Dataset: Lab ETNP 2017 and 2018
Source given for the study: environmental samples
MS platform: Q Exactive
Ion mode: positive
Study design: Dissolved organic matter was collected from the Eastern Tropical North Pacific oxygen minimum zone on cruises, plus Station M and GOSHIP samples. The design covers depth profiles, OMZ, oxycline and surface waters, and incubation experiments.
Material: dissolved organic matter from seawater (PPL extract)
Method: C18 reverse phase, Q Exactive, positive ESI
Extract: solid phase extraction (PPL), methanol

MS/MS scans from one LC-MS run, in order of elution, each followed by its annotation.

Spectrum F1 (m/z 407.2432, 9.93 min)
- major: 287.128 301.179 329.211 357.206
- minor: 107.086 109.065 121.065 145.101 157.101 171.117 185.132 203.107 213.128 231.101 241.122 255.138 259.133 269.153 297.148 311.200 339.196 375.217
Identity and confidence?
C23H35O6+; most likely C23H34O6 as [M+H]+. No structure assigned. Confidence 0.91.
Peaks: 375.217 C22H31O5+ | 357.206 C22H29O4+ | 339.196 C22H27O3+ | 329.211 C21H29O3+ | 311.200 C21H27O2+ | 301.179 C19H25O3+ | 259.133 C16H19O3+ | 231.101 C14H15O3+ | 213.128 C15H17O+ | 203.107 C13H15O2+ | 185.132 C14H17+ | 171.117 C13H15+ | 157.101 C12H13+ | 145.101 C11H13+ | 121.065 C8H9O+ | 109.065 C7H9O+ | 107.086 C8H11+

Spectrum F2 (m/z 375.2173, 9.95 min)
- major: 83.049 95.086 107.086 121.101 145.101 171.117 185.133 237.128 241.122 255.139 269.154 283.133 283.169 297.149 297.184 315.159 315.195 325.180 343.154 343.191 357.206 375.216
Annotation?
Composition C22H31O5+; not identified further. Confidence 1.00.
Peaks: 375.216 precursor | 357.206 C22H29O4+ | 343.191 C21H27O4+ | 325.180 C21H25O3+ | 315.195 C20H27O3+ | 315.159 C19H23O4+ | 297.184 C20H25O2+ | 297.149 C19H21O3+ | 283.169 C19H23O2+ | 269.154 C18H21O2+ | 255.139 C17H19O2+ | 241.122 C16H17O2+ | 185.133 C14H17+ | 171.117 C13H15+ | 145.101 C11H13+ | 121.101 C9H13+ | 107.086 C8H11+ | 95.086 C7H11+ | 83.049 C5H7O+

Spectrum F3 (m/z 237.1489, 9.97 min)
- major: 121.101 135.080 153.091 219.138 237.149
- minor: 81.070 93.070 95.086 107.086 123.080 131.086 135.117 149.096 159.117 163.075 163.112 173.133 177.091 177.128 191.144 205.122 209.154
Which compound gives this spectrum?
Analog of Terrecyclic Acid (C=C1C(=O)CC2C3CCC(C(=O)O)C12CC3(C)C); mass difference -12.0000, -C. (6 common, 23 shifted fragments) Likely C14H20O3, observed as [M+H]+. The formula is firmer than the structure.
Peaks: 237.149 precursor | 219.138 C14H19O2+ | 209.154 C13H21O2+ | 191.144 C13H19O+ | 177.128 C12H17O+ | 177.091 C11H13O2+ | 173.133 C13H17+ | 163.112 C11H15O+ | 163.075 C10H11O2+ | 159.117 C12H15+ | 153.091 C9H13O2+ | 149.096 C10H13O+ | 135.117 C10H15+ | 135.080 C9H11O+ | 131.086 C10H11+ | 123.080 C8H11O+ | 121.101 C9H13+ | 107.086 C8H11+ | 95.086 C7H11+ | 93.070 C7H9+ | 81.070 C6H9+

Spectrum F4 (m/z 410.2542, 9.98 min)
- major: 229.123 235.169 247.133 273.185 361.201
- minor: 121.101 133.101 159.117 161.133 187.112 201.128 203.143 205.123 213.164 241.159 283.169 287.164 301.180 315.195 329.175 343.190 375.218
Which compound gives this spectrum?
C22H36NO6+; most likely C22H32O6 as [M+NH4]+. No structure assigned. Confidence 1.00.
Peaks: 375.218 C22H31O5+ | 361.201 C21H29O5+ | 343.190 C21H27O4+ | 329.175 C20H25O4+ | 315.195 C20H27O3+ | 301.180 C19H25O3+ | 283.169 C19H23O2+ | 273.185 C18H25O2+ | 247.133 C15H19O3+ | 235.169 C15H23O2+ | 213.164 C16H21+ | 205.123 C13H17O2+ | 203.143 C14H19O+ | 201.128 C14H17O+ | 187.112 C13H15O+ | 161.133 C12H17+ | 159.117 C12H15+ | 133.101 C10H13+ | 121.101 C9H13+

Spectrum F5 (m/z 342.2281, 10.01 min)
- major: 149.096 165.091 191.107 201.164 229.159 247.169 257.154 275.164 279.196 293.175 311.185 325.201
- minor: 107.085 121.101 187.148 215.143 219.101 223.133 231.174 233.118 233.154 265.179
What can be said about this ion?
C18H32NO5+; most likely C18H28O5 as [M+NH4]+. No structure assigned. Confidence 0.99.
Peaks: 325.201 C18H29O5+ | 311.185 C17H27O5+ | 293.175 C17H25O4+ | 279.196 C17H27O3+ | 275.164 C17H23O3+ | 265.179 C16H25O3+ | 257.154 C17H21O2+ | 247.169 C16H23O2+ | 233.154 C15H21O2+ | 231.174 C16H23O+ | 229.159 C16H21O+ | 223.133 C13H19O3+ | 215.143 C15H19O+ | 201.164 C15H21+ | 187.148 C14H19+ | 165.091 C10H13O2+ | 149.096 C10H13O+ | 121.101 C9H13+ | 107.085 C8H11+

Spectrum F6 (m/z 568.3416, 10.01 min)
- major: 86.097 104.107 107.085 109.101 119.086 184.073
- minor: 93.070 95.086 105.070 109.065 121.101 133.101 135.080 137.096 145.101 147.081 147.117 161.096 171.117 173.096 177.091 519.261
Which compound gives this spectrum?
Level 3: LPC 22:6 | C30H50NO7P | [M+H]+.
Peaks: 184.073 C5H15NO4P+ | 177.091 C11H13O2+ | 173.096 C12H13O+ | 171.117 C13H15+ | 161.096 C11H13O+ | 147.117 C11H15+ | 147.081 C10H11O+ | 145.101 C11H13+ | 137.096 C9H13O+ | 135.080 C9H11O+ | 133.101 C10H13+ | 121.101 C9H13+ | 119.086 C9H11+ | 109.101 C8H13+ | 109.065 C7H9O+ | 107.085 C8H11+ | 105.070 C8H9+ | 104.107 C5H14NO+ | 95.086 C7H11+ | 93.070 C7H9+ | 86.097 C5H12N+

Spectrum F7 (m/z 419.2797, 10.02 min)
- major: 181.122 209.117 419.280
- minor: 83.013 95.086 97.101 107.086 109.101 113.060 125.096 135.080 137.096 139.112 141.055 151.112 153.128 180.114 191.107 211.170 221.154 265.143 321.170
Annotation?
Composition C25H39O5+; not identified further. Class: Prenol lipids. Confidence 1.00.
Peaks: 419.280 precursor | 321.170 C18H25O5+ | 221.154 C14H21O2+ | 211.170 C13H23O2+ | 209.117 C12H17O3+ | 191.107 C12H15O2+ | 181.122 C11H17O2+ | 153.128 C10H17O+ | 151.112 C10H15O+ | 139.112 C9H15O+ | 137.096 C9H13O+ | 135.080 C9H11O+ | 125.096 C8H13O+ | 113.060 C6H9O2+ | 97.101 C7H13+ | 95.086 C7H11+ | 83.013 C4H3O2+

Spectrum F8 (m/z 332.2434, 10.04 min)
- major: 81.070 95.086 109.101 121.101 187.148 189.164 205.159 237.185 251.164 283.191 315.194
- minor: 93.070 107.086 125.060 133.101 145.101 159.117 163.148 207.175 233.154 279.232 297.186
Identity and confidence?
C17H34NO5+; most likely C17H30O5 as [M+NH4]+. No structure assigned. Confidence 0.97.
Peaks: 283.191 C16H27O4+ | 251.164 C15H23O3+ | 237.185 C15H25O2+ | 233.154 C15H21O2+ | 207.175 C14H23O+ | 205.159 C14H21O+ | 189.164 C14H21+ | 187.148 C14H19+ | 163.148 C12H19+ | 159.117 C12H15+ | 145.101 C11H13+ | 133.101 C10H13+ | 125.060 C7H9O2+ | 121.101 C9H13+ | 109.101 C8H13+ | 107.086 C8H11+ | 95.086 C7H11+ | 93.070 C7H9+ | 81.070 C6H9+

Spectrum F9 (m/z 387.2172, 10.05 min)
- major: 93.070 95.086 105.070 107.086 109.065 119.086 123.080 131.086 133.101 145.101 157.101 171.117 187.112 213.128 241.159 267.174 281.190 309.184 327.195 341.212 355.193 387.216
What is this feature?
Composition C23H31O5+; not identified further. Confidence 1.00.
Peaks: 387.216 precursor | 341.212 C22H29O3+ | 327.195 C21H27O3+ | 309.184 C21H25O2+ | 281.190 C20H25O+ | 267.174 C19H23O+ | 241.159 C17H21O+ | 213.128 C15H17O+ | 187.112 C13H15O+ | 171.117 C13H15+ | 157.101 C12H13+ | 145.101 C11H13+ | 133.101 C10H13+ | 131.086 C10H11+ | 123.080 C8H11O+ | 119.086 C9H11+ | 109.065 C7H9O+ | 107.086 C8H11+ | 105.070 C8H9+ | 95.086 C7H11+ | 93.070 C7H9+

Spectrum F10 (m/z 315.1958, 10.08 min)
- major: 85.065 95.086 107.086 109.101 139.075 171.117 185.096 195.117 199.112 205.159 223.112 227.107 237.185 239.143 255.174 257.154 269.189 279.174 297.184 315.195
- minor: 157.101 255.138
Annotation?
Composition C20H27O3+; not identified further. Confidence 1.00.
Peaks: 315.195 precursor | 297.184 C20H25O2+ | 279.174 C20H23O+ | 269.189 C19H25O+ | 257.154 C17H21O2+ | 255.174 C18H23O+ | 255.138 C17H19O2+ | 239.143 C17H19O+ | 227.107 C15H15O2+ | 205.159 C14H21O+ | 199.112 C14H15O+ | 195.117 C15H15+ | 185.096 C13H13O+ | 171.117 C13H15+ | 157.101 C12H13+ | 139.075 C8H11O2+ | 109.101 C8H13+ | 107.086 C8H11+ | 95.086 C7H11+ | 85.065 C5H9O+

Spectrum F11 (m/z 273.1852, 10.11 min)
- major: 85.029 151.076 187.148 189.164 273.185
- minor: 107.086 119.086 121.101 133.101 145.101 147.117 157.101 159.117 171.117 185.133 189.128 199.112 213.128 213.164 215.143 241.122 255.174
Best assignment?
Composition C18H25O2+; not identified further. Confidence 0.99.
Peaks: 273.185 precursor | 255.174 C18H23O+ | 215.143 C15H19O+ | 213.164 C16H21+ | 213.128 C15H17O+ | 199.112 C14H15O+ | 189.164 C14H21+ | 189.128 C13H17O+ | 187.148 C14H19+ | 185.133 C14H17+ | 171.117 C13H15+ | 159.117 C12H15+ | 157.101 C12H13+ | 151.076 C9H11O2+ | 147.117 C11H15+ | 145.101 C11H13+ | 133.101 C10H13+ | 121.101 C9H13+ | 119.086 C9H11+ | 107.086 C8H11+ | 85.029 C4H5O2+

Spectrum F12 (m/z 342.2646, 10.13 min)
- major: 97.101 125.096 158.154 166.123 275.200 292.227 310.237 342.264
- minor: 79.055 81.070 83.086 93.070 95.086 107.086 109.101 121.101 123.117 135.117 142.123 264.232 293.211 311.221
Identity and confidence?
Composition C19H36NO4+; not identified further. Confidence 0.99.
Peaks: 342.264 precursor | 311.221 C18H31O4+ | 310.237 C18H32NO3+ | 293.211 C18H29O3+ | 292.227 C18H30NO2+ | 275.200 C18H27O2+ | 264.232 C17H30NO+ | 166.123 C10H16NO+ | 158.154 C9H20NO+ | 142.123 C8H16NO+ | 135.117 C10H15+ | 125.096 C8H13O+ | 123.117 C9H15+ | 121.101 C9H13+ | 109.101 C8H13+ | 107.086 C8H11+ | 97.101 C7H13+ | 95.086 C7H11+ | 93.070 C7H9+ | 83.086 C6H11+ | 81.070 C6H9+ | 79.055 C6H7+

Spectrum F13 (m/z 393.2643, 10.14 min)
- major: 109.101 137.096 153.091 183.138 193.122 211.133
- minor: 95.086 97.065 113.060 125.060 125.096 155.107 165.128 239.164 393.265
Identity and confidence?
Composition C23H37O5+; not identified further. Confidence 0.99.
Peaks: 393.265 precursor | 211.133 C12H19O3+ | 193.122 C12H17O2+ | 183.138 C11H19O2+ | 165.128 C11H17O+ | 155.107 C9H15O2+ | 153.091 C9H13O2+ | 137.096 C9H13O+ | 125.096 C8H13O+ | 113.060 C6H9O2+ | 109.101 C8H13+ | 97.065 C6H9O+

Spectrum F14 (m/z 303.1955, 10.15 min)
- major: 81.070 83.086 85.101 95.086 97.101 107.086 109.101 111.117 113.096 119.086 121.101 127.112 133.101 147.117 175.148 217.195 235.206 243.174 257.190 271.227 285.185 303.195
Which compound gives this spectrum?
Composition C19H27O3+; not identified further. Confidence 1.00.
Peaks: 303.195 precursor | 285.185 C19H25O2+ | 257.190 C18H25O+ | 243.174 C17H23O+ | 217.195 C16H25+ | 175.148 C13H19+ | 147.117 C11H15+ | 133.101 C10H13+ | 127.112 C8H15O+ | 121.101 C9H13+ | 119.086 C9H11+ | 113.096 C7H13O+ | 111.117 C8H15+ | 109.101 C8H13+ | 107.086 C8H11+ | 97.101 C7H13+ | 95.086 C7H11+ | 85.101 C6H13+ | 83.086 C6H11+ | 81.070 C6H9+

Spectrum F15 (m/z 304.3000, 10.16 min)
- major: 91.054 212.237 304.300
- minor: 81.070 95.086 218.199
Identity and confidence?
Benzododecinium, CCCCCCCCCCCC[N+](C)(C)Cc1ccccc1 or a close isomer (C21H38N, [M]+). Class: Benzene and substituted derivatives. Confidence 0.95.
Peaks: 304.300 precursor | 212.237 C14H30N+ | 95.086 C7H11+ | 91.054 C7H7+ | 81.070 C6H9+
Candidates for C21H38N [M]+, with the chance of each: Benzododecinium, CCCCCCCCCCCC[N+](C)(C)Cc1ccccc1 (0.95) | not listed (0.05)

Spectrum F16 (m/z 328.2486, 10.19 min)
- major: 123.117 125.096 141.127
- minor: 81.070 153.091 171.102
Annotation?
Composition C18H34NO4+; not identified further. Confidence 1.00.
Peaks: 171.102 C9H15O3+ | 153.091 C9H13O2+ | 141.127 C9H17O+ | 125.096 C8H13O+ | 123.117 C9H15+ | 81.070 C6H9+

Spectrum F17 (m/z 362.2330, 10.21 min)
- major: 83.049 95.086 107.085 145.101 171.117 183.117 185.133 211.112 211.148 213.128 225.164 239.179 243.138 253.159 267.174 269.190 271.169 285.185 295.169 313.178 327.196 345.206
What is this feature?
C21H32NO4+; most likely C21H28O4 as [M+NH4]+. No structure assigned. Confidence 0.97.
Peaks: 345.206 C21H29O4+ | 327.196 C21H27O3+ | 313.178 C20H25O3+ | 295.169 C20H23O2+ | 285.185 C19H25O2+ | 271.169 C18H23O2+ | 269.190 C19H25O+ | 267.174 C19H23O+ | 253.159 C18H21O+ | 243.138 C16H19O2+ | 239.179 C18H23+ | 225.164 C17H21+ | 213.128 C15H17O+ | 211.148 C16H19+ | 185.133 C14H17+ | 183.117 C14H15+ | 171.117 C13H15+ | 145.101 C11H13+ | 107.085 C8H11+ | 95.086 C7H11+ | 83.049 C5H7O+

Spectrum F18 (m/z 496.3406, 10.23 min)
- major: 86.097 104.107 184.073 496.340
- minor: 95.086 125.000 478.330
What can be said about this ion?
lysophosphatidylcholine; LPC 16:0; C24H50NO7P; [M+H]+. The spectrum gives chain length, not branching or attachment site.
Peaks: 496.340 precursor | 478.330 C24H49NO6P+ | 184.073 C5H15NO4P+ | 125.000 C2H6O4P+ | 104.107 C5H14NO+ | 86.097 C5H12N+

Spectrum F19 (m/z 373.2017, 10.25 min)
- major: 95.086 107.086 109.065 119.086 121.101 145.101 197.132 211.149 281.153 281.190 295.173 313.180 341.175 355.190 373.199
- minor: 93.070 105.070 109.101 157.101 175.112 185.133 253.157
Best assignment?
Composition C22H29O5+; not identified further. Confidence 0.99.
Peaks: 373.199 precursor | 355.190 C22H27O4+ | 341.175 C21H25O4+ | 313.180 C20H25O3+ | 281.190 C20H25O+ | 281.153 C19H21O2+ | 211.149 C16H19+ | 197.132 C15H17+ | 185.133 C14H17+ | 175.112 C12H15O+ | 157.101 C12H13+ | 145.101 C11H13+ | 121.101 C9H13+ | 119.086 C9H11+ | 109.101 C8H13+ | 109.065 C7H9O+ | 107.086 C8H11+ | 105.070 C8H9+ | 95.086 C7H11+ | 93.070 C7H9+

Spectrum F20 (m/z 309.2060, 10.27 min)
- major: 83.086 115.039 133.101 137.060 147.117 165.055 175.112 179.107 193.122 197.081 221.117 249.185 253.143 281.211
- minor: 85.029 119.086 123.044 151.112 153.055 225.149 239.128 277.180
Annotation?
Composition C18H29O4+; not identified further. Confidence 1.00.
Peaks: 281.211 C17H29O3+ | 277.180 C17H25O3+ | 253.143 C14H21O4+ | 249.185 C16H25O2+ | 239.128 C13H19O4+ | 225.149 C13H21O3+ | 221.117 C13H17O3+ | 197.081 C10H13O4+ | 193.122 C12H17O2+ | 179.107 C11H15O2+ | 175.112 C12H15O+ | 165.055 C9H9O3+ | 153.055 C8H9O3+ | 151.112 C10H15O+ | 147.117 C11H15+ | 137.060 C8H9O2+ | 133.101 C10H13+ | 123.044 C7H7O2+ | 119.086 C9H11+ | 115.039 C5H7O3+ | 85.029 C4H5O2+ | 83.086 C6H11+

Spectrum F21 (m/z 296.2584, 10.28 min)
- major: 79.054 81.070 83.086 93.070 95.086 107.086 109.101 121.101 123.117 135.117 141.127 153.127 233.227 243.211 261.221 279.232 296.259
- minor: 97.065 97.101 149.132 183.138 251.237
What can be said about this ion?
Composition C18H34NO2+; not identified further. Confidence 1.00.
Peaks: 296.259 precursor | 279.232 C18H31O2+ | 261.221 C18H29O+ | 251.237 C17H31O+ | 243.211 C18H27+ | 233.227 C17H29+ | 183.138 C11H19O2+ | 153.127 C10H17O+ | 149.132 C11H17+ | 141.127 C9H17O+ | 135.117 C10H15+ | 123.117 C9H15+ | 121.101 C9H13+ | 109.101 C8H13+ | 107.086 C8H11+ | 97.101 C7H13+ | 97.065 C6H9O+ | 95.086 C7H11+ | 93.070 C7H9+ | 83.086 C6H11+ | 81.070 C6H9+ | 79.054 C6H7+

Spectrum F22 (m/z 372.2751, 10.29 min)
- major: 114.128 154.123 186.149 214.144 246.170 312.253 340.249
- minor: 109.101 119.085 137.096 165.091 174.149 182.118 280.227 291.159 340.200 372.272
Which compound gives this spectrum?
C20H38NO5+; most likely C20H37NO5 as [M+H]+. No structure assigned. Confidence 0.99.
Peaks: 372.272 precursor | 340.249 C19H34NO4+ | 312.253 C18H34NO3+ | 280.227 C17H30NO2+ | 246.170 C12H24NO4+ | 214.144 C11H20NO3+ | 186.149 C10H20NO2+ | 182.118 C10H16NO2+ | 174.149 C9H20NO2+ | 154.123 C9H16NO+ | 137.096 C9H13O+ | 114.128 C7H16N+ | 109.101 C8H13+

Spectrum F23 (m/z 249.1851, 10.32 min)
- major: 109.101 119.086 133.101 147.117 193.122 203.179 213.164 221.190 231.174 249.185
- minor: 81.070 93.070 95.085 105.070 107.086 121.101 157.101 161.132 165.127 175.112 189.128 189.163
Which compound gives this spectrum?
Composition C16H25O2+; not identified further. Confidence 1.00. May be an in-source fragment of F20.
Peaks: 249.185 precursor | 231.174 C16H23O+ | 221.190 C15H25O+ | 213.164 C16H21+ | 203.179 C15H23+ | 193.122 C12H17O2+ | 189.163 C14H21+ | 189.128 C13H17O+ | 175.112 C12H15O+ | 165.127 C11H17O+ | 161.132 C12H17+ | 147.117 C11H15+ | 133.101 C10H13+ | 121.101 C9H13+ | 119.086 C9H11+ | 109.101 C8H13+ | 107.086 C8H11+ | 105.070 C8H9+ | 95.085 C7H11+ | 93.070 C7H9+ | 81.070 C6H9+

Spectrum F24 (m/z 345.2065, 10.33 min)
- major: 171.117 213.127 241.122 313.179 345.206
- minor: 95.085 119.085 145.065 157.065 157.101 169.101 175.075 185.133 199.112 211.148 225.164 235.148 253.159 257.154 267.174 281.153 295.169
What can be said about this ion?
Composition C21H29O4+; not identified further. Confidence 1.00.
Peaks: 345.206 precursor | 313.179 C20H25O3+ | 295.169 C20H23O2+ | 281.153 C19H21O2+ | 253.159 C18H21O+ | 241.122 C16H17O2+ | 235.148 C18H19+ | 225.164 C17H21+ | 213.127 C15H17O+ | 211.148 C16H19+ | 185.133 C14H17+ | 175.075 C11H11O2+ | 171.117 C13H15+ | 157.101 C12H13+ | 157.065 C11H9O+ | 119.085 C9H11+

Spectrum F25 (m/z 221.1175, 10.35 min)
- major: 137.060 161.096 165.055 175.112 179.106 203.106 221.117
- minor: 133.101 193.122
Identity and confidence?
Composition C13H17O3+; not identified further. Confidence 1.00.
Peaks: 221.117 precursor | 203.106 C13H15O2+ | 193.122 C12H17O2+ | 179.106 C11H15O2+ | 175.112 C12H15O+ | 165.055 C9H9O3+ | 161.096 C11H13O+ | 137.060 C8H9O2+ | 133.101 C10H13+
